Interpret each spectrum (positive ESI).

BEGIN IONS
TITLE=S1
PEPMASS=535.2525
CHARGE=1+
205.0839 14 C10H14NaO3+
341.2095 22 C20H30NaO3+
359.2201 100 C20H32NaO4+
360.2239 8
535.2499 5 C26H40NaO10+ precursor
END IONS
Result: Likely formula C26H40O10 ([M+Na]+, ion C26H40NaO10+). (p = 0.99). RT 204 s.

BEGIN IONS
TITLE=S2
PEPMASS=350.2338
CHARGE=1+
60.0813 10 C3H10N+
85.0286 100 C4H5O2+
99.0442 31 C5H7O2+
144.1024 3
161.1328 41 C12H17+
162.1363 3
259.1315 4
291.1587 12 C17H23O4+ (C3H9N lost)
350.2342 57 C20H32NO4+ precursor
END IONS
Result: Composition C20H32NO4+; not identified further. Class: Fatty Acyls. (p = 1.00). RT 233 s.

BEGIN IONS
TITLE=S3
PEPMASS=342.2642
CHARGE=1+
85.0286 14 C4H5O2+
99.0441 100 C5H7O2+
283.1902 7 C16H27O4+ (C3H9N lost)
342.2643 27 C19H36NO4+ precursor
END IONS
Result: Composition C19H36NO4+; not identified further. Class: Fatty Acyls. (p = 0.99). RT 270 s.

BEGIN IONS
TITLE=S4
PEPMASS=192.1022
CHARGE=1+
105.0702 8 C8H9+ (C3H5NO2 lost)
108.9044 4
118.0655 5 C8H8N+ (C3H6O2 lost)
120.0810 32 C8H10N+ (C3H4O2 lost)
128.1071 22
129.0702 4 C10H9+ (CH5NO2 lost)
146.0601 16 C9H8NO+ (C2H6O lost)
146.0966 100 C10H12N+ (CH2O2 lost)
149.0826 5
192.1014 16 C11H14NO2+ precursor
END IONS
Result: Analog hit: 2-Hydroxy-N-phenylpropanamide | CC(O)C(=O)Nc1ccccc1 | [M+H]+ | delta +26.0157 | +C2H2. So [M+H]+ of C11H13NO2. The link is tentative. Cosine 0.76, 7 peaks. RT 445 s.

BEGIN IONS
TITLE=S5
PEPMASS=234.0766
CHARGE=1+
69.0339 21 C4H5O+
120.0810 21 C8H10N+
122.0602 44 C7H8NO+
125.0236 98 C6H5O3+
137.0601 16 C8H9O2+ (C4H3NO2 lost)
146.0603 16 C9H8NO+ (C3H4O3 lost)
160.0759 12 C10H10NO+ (C2H2O3 lost)
188.0708 19 C11H10NO2+ (CH2O2 lost)
188.1070 11
234.0765 100 C12H12NO4+ precursor
END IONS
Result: Likely formula C12H11NO4 ([M+H]+, ion C12H12NO4+). (p = 0.97). RT 184 s.

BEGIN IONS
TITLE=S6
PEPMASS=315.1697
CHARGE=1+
103.0544 27 C8H7+
105.0701 9 C8H9+
107.0493 14 C7H7O+
131.0494 32 C9H7O+
167.1182 100 C9H15N2O+
241.1703 8 C16H21N2+ (C2H2O3 lost)
269.1648 16 C17H21N2O+ (CH2O2 lost)
271.1805 19 C17H23N2O+ (CO2 lost)
297.1593 24 C18H21N2O2+ (H2O lost)
315.1694 75 C18H23N2O3+ precursor
END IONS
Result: Formula C18H22N2O3 ([M+H]+), rings plus double bonds: 9. No structure assigned. RT 256 s.

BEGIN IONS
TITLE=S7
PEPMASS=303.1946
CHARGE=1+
81.0701 22 C6H9+
117.0700 36 C9H9+
143.0857 17 C11H11+
159.1170 29 C12H15+
199.1483 40 C15H19+
227.1435 29 C16H19O+ (C3H8O2 lost)
239.1796 54 C18H23+ (CH2O2 + H2O lost)
257.1901 100 C18H25O+ (CH2O2 lost)
285.1846 47 C19H25O2+ (H2O lost)
303.1951 34 C19H27O3+ precursor
END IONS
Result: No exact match. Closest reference: Damsin, C=C1C(=O)OC2C1CCC(C)C1CCC(=O)C12C ([M+H]+ 249.1485), shifted by +54.0470 (+C4H6). So [M+H]+ of C19H26O3. The scaffold is a hypothesis. RT 180 s.

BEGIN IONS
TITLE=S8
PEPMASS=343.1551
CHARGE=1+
60.0813 7
67.0547 9 C5H7+
81.0702 23 C6H9+
85.0287 9 C4H5O2+
123.1171 30 C9H15+
141.1276 19 C9H17O+
147.0444 10 C9H7O2+
237.1280 8 C17H17O+
307.1328 7 C20H19O3+ (2 H2O lost)
343.1550 100 C20H23O5+ precursor
END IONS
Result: Composition C20H23O5+; not identified further. (p = 0.93). RT 207 s.

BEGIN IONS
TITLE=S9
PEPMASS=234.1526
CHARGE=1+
55.0548 14 C4H7+
83.0858 20 C6H11+
97.1014 73 C7H13+
107.0857 10 C8H11+
115.0578 46 C6H11S+
125.0963 100 C8H13O+
139.1120 11 C9H15O+ (C2H9NOS lost)
157.0686 14 C8H13OS+ (C3H11NO lost)
157.1227 38 C9H17O2+ (C2H7NS lost)
217.1262 66 C11H21O2S+ (NH3 lost)
END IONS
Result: Likely formula C11H20O2S ([M+NH4]+, ion C11H24NO2S+). (p = 0.75). RT 194 s.

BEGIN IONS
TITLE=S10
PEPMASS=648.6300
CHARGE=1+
57.0705 4
59.0498 4 C3H7O+
60.0450 100 C2H6NO+
81.0701 11 C6H9+
87.0441 4
95.0857 5 C7H11+
262.2537 13 C18H32N+
263.2376 9 C18H31O+
280.2634 50 C18H34NO+
298.2739 12 C18H36NO2+
END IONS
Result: Composition C42H82NO3+; not identified further. (p = 0.99). RT 363 s.

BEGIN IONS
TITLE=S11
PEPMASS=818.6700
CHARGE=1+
59.0497 68 C3H7O+
60.0449 83 C2H6NO+
87.0444 19 C4H7O2+
264.2690 55 C18H34N+
265.2525 16 C18H33O+
282.2790 100 C18H36NO+
300.2900 27 C18H38NO2+
638.6102 73 C40H80NO4+
639.6121 15
656.6182 18 C40H82NO5+
END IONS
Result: Likely formula C46H91NO10 ([M+H]+, ion C46H92NO10+). (p = 0.98). RT 413 s.

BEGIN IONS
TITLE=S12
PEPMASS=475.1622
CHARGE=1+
85.0286 9 C4H5O2+
107.0493 58 C7H7O+
133.0649 100 C9H9O+
149.0600 12 C9H9O2+
167.0704 8 C9H11O3+
245.0966 8 C18H13O+
263.1064 30 C18H15O2+
281.1169 47 C18H17O3+
281.2262 21
299.1268 40 C18H19O4+
END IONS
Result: Likely formula C24H26O10 ([M+H]+, ion C24H27O10+). Class: Lignan glycosides. (p = 0.95). RT 180 s.
Structure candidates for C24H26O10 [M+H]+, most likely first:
  Enterolactone 3''-glucuronide, O=C1OCC(Cc2cccc(OC3OC(C(=O)O)C(O)C(O)C3O)c2)C1Cc1cccc(O)c1 (36%)
  Enterolactone 3'-glucuronide, O=C1OCC(Cc2cccc(O)c2)C1Cc1cccc(OC2OC(C(=O)O)C(O)C(O)C2O)c1 (32%)
  none of these (32%)

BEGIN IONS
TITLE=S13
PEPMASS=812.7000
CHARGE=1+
59.0497 8 C3H7O+
87.0444 10 C4H7O2+
252.2684 11 C17H34N+
264.2687 100 C18H34N+
265.2719 10
282.2793 12 C18H36NO+
632.6333 6 C42H82NO2+
END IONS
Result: Head-group and chain ions give hexosylceramide: HexCer 18:1;O2/24:0, C48H93NO8, [M+H]+. RT 376 s.

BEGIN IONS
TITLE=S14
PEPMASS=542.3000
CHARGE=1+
85.0287 8 C4H5O2+
141.0185 5 C6H5O4+
159.0288 4 C6H7O5+
249.1498 5 C15H21O3+
277.1957 5 C21H25+
295.2065 14 C21H27O+
313.2150 17 C21H29O2+
331.2271 100 C21H31O3+
332.2313 8
349.2374 20 C21H33O4+
END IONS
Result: Likely formula C27H40O10 ([M+NH4]+, ion C27H44NO10+). (p = 0.92). RT 208 s.
Structure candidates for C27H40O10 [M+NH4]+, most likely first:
  CC12CC(=O)C3C(CCC4CC(O)CCC43C)C1CCC2C(=O)COC1OC(C(=O)O)C(O)C(O)C1O (7%)
  CC12CC(=O)C3C(CCC4CC(OC5OC(C(=O)O)C(O)C(O)C5O)CCC43C)C1CCC2C(=O)CO (6%)
  none of these (87%)

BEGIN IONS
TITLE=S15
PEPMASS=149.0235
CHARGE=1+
65.0391 5 C5H5+ (C3O3 lost)
91.0544 2
93.0337 3 C6H5O+ (C2O2 lost)
93.0701 6
105.0701 2
107.0856 3
121.0286 20 C7H5O2+ (CO lost)
122.0193 3
132.0446 3
149.0237 100 C8H5O3+ precursor
END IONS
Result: Composition C8H5O3+; not identified further. (p = 1.00). RT 195 s.

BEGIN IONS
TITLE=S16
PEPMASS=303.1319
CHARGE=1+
215.1162 21 C11H16N2NaO+ (C3H4O3 lost)
216.1003 7 C11H15NNaO2+ (C3H5NO2 lost)
229.1343 4 C14H17N2O+ (H3NaO3 lost)
257.1288 21
257.1887 4
258.1110 5 C13H17NNaO3+ (CH3NO lost)
261.1211 4 C12H18N2NaO3+ (C2H2O lost)
285.1234 4
285.1852 2
303.1316 100 C14H20N2NaO4+ precursor
END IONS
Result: Composition C14H20N2NaO4+; not identified further. Class: Carboxylic acids and derivatives. This ion alone may not settle the call. (p = 0.95). RT 169 s.

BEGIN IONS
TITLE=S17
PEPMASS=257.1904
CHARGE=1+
81.0702 25 C6H9+
97.0650 18 C6H9O+
157.1015 19 C12H13+
159.1172 51 C12H15+ (C6H10O lost)
161.1328 16 C12H17+ (C6H8O lost)
183.1169 13 C14H15+ (C4H10O lost)
197.1328 24 C15H17+ (C3H8O lost)
199.1484 32 C15H19+ (C3H6O lost)
239.1800 53 C18H23+ (H2O lost)
257.1903 100 C18H25O+ precursor
END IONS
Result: Composition C18H25O+; not identified further. (p = 1.00). RT 182 s.

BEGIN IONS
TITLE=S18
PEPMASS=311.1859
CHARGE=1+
81.0703 58 C6H9+
85.0286 100 C4H5O2+
109.1016 42 C8H13+
123.1168 44 C9H15+
137.1329 62 C10H17+
149.1325 41 C11H17+
163.1120 41 C11H15O+
197.1171 57 C11H17O3+
247.1693 48 C16H23O2+ (CH2O2 + H2O lost)
265.1801 52 C16H25O3+ (CH2O2 lost)
END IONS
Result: Best ion formula, uncertain: C17H27O5+. May be an in-source fragment. (p = 0.65). RT 258 s.

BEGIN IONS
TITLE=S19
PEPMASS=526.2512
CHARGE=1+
83.0858 8 C6H11+
85.0286 29 C4H5O2+
141.0184 100 C6H5O4+
159.0291 36 C6H7O5+
177.0397 8 C6H9O6+
271.2059 12 C19H27O+
317.0505 7
331.2269 20 C21H31O3+
332.2301 9
349.2380 11 C21H33O4+
END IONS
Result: Likely formula C22H36O13 ([M+NH4]+, ion C22H40NO13+). (p = 0.92). RT 186 s.

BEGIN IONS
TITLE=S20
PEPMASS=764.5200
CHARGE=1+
57.0705 22 C4H9+
67.0547 22 C5H7+
79.0545 27 C6H7+
81.0702 29 C6H9+
91.0544 29 C7H7+
93.0702 19 C7H9+
95.0859 31 C7H11+
109.1015 21 C8H13+
184.0736 35 C5H15NO4P+
623.5046 100 C41H67O4+
END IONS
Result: Composition C43H75NO8P+; not identified further. Class: Glycerophospholipids. (p = 1.00). RT 337 s.

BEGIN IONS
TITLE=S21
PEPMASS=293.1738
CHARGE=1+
57.0704 6 C4H9+
81.0702 4 C6H9+
117.0704 5 C9H9+
120.0808 15
141.0913 5
148.0759 5
165.0913 100 C10H13O2+
166.0949 5
197.0811 18 C10H13O4+ (C7H12 lost)
293.1732 5 C17H25O4+ precursor
END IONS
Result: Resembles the [M+H]+ spectrum of 5'-Carboxy-alpha-chromanol (Cc1c(C)c2c(c(C)c1O)CCC(C)(CCCC(C)C(=O)O)O2, m/z 321.2060); the precursor differs by -C2H4. That gives C17H24O4 ([M+H]+). The scaffold is a hypothesis. RT 294 s.

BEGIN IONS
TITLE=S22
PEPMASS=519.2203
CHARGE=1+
163.0004 3
181.0109 6 C6H6NaO5+
199.0215 44 C6H8NaO6+
343.1888 100 C19H28NaO4+
344.1914 8
519.2209 20 C25H36NaO10+ precursor
END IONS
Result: Likely formula C25H36O10 ([M+Na]+, ion C25H36NaO10+). (p = 0.93). RT 181 s.

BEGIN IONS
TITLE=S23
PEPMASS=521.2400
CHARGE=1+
85.0288 13 C4H5O2+
113.0235 8 C5H5O3+
121.0651 22 C8H9O+
131.0343 8 C5H7O4+
137.0601 7 C8H9O2+
141.0184 11 C6H5O4+
301.1799 10 C19H25O3+
327.1958 9 C21H27O3+
345.2070 100 C21H29O4+
521.2372 10 C27H37O10+ precursor
END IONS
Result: Likely formula C27H36O10 ([M+H]+, ion C27H37O10+). Class: Steroids and steroid derivatives. (p = 0.97). RT 192 s.
Structure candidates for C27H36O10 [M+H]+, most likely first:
  CC12CCC(=O)C=C1CCC1C2C(=O)CC2(C)C(C(=O)COC3OC(C(=O)O)C(O)C(O)C3O)CCC12 (in silico) (9%)
  CC12CCC(=O)C=C1C(=O)CC1C2CCC2(C)C(C(=O)COC3OC(C(=O)O)C(O)C(O)C3O)CCC12 (3%)
  CC12CCC(=O)C=C1CCC1C2C(=O)CC2(C)C(C(=O)COC(=O)C(O)C(O)C(O)C(O)C=O)CCC12 (in silico) (3%)
  none of these (85%)

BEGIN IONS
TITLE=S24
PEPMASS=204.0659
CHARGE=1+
126.0553 4
138.0552 7 C7H8NO2+ (C4H2O lost)
144.0446 3
162.0553 100 C9H8NO2+ (C2H2O lost)
190.0502 35 C10H8NO3+ (CH2 lost)
204.0660 41 C11H10NO3+ precursor
END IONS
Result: Likely formula C11H9NO3 ([M+H]+, ion C11H10NO3+). (p = 0.96). RT 213 s.
Structure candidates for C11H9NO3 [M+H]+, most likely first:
  methyl 4-oxo-1H-quinoline-2-carboxylate, COC(=O)c1cc(=O)c2ccccc2[nH]1 (25%)
  none of these (75%)

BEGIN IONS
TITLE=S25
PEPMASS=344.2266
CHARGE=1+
77.0059 100 C2H5OS+
81.0701 3
94.0323 95 C2H8NOS+
END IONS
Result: Composition C18H34NO3S+; not identified further. (p = 0.93). RT 251 s.

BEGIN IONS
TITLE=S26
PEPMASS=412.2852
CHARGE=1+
76.0397 91 C2H6NO2+
81.0702 70 C6H9+
93.0701 43 C7H9+
159.1172 40 C12H15+
209.1329 60 C16H17+
213.1641 39 C16H21+
227.1437 45 C16H19O+
319.2421 74 C24H31+ (C2H7NO3 lost)
337.2528 100 C24H33O+ (C2H5NO2 lost)
412.2852 83 C26H38NO3+ precursor
END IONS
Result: Composition C26H38NO3+; not identified further. Class: Steroids and steroid derivatives. May be an in-source fragment. (p = 0.99). RT 225 s.

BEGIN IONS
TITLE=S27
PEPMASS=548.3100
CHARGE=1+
81.0701 32 C6H9+
95.0858 26 C7H11+
119.0858 18 C9H11+
121.1014 32 C9H13+
133.1014 32 C10H13+
147.1169 21 C11H15+
159.1174 43 C12H15+
187.1486 24 C14H19+
301.2161 100 C20H29O2+
319.2274 23 C20H31O3+
END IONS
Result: Likely formula C26H42O11 ([M+NH4]+, ion C26H46NO11+). (p = 0.98). RT 223 s.

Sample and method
Organism or sample type: Homo sapiens
Mass spectrometer: Q Exactive
Study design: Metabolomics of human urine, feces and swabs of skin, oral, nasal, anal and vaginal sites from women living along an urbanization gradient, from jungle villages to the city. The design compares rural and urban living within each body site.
Method: C18 positive ESI, Q Exactive
Clinical group: healthy
Extract: methanol
Material: urine
Dataset: Amerindians UrbanizationGradient
MassIVE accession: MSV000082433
